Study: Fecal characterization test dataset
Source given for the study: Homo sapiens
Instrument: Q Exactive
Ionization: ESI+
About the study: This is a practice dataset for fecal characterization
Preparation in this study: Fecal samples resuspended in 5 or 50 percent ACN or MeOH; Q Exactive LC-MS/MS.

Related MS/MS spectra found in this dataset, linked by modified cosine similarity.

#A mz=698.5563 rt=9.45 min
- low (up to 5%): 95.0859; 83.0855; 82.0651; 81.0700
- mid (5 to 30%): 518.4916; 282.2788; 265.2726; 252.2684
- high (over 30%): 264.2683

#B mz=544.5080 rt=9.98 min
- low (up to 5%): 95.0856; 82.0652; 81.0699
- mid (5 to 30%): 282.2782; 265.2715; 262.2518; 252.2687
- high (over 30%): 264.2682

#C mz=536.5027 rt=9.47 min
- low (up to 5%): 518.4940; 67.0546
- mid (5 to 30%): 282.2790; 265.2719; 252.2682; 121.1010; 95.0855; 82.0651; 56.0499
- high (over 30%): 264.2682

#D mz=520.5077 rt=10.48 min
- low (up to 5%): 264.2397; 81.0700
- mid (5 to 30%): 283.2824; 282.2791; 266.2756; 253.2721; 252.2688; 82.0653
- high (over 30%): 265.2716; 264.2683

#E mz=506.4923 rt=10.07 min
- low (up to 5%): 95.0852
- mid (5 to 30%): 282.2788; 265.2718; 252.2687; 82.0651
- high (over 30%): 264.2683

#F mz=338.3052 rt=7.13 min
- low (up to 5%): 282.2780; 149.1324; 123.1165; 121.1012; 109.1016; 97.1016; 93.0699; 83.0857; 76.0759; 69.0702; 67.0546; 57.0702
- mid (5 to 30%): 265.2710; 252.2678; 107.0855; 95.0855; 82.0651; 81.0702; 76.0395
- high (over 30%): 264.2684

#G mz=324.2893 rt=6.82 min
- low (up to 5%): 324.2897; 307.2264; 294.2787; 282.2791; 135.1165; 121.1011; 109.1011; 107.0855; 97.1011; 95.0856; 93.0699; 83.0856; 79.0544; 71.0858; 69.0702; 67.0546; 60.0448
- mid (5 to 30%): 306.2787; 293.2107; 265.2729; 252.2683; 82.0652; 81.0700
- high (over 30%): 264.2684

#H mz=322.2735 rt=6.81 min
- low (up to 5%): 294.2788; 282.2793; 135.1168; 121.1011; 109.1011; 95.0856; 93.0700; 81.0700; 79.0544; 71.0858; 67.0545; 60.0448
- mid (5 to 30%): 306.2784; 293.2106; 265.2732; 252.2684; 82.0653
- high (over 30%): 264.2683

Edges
A vs C: delta m/z 162.0536, +C6H10O5
C vs H: delta m/z 214.2292, +C14H30O
C vs E: delta m/z 30.0104, +CH2O
C vs F: delta m/z 198.1975, +C13H26O
C vs G: delta m/z 212.2134, +C14H28O
C vs D: delta m/z 15.9950, +O
A vs B: delta m/z 154.0483, +C4H10O6

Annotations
C: Lipid: Cer 18:1;O2/16:1 (C34H65NO3, [M+H]+).
A: Peaks explained: 518.4916 C34H64NO2+, 282.2788 C18H36NO+, 264.2683 C18H34N+, 252.2684 C17H34N+. Fragments are those of a hexosylceramide. Mass fits HexCer 18:1;O2/16:1, C40H75NO8, as [M+H]+.
H: [M+H-2H2O]+ of Cer 20:1;O3, C20H39NO4.
E: Fragments are those of a ceramide. Mass fits Cer 18:1;O2/15:0, C33H65NO3, as [M+H-H2O]+.
F: Main product ions: 264.2684 C18H34N+, 252.2678 C17H34N+, 95.0855 C7H11+. Composition C21H40NO2+; not identified further.
G: Cer 18:1;O2/2:0, C20H39NO3, [M+H-H2O]+ (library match). Compound class: ceramide.
D: Fragments: 264.2683 C18H34N+, 252.2688 C17H34N+. Fragments are those of a ceramide. Mass fits Cer 18:1;O2/16:0, C34H67NO3, as [M+H-H2O]+. Double-bond positions are not determined.
B: [M+H-H2O]+ of Cer 18:1;O2/18:2, C36H67NO3 (rule-based lipid annotation).
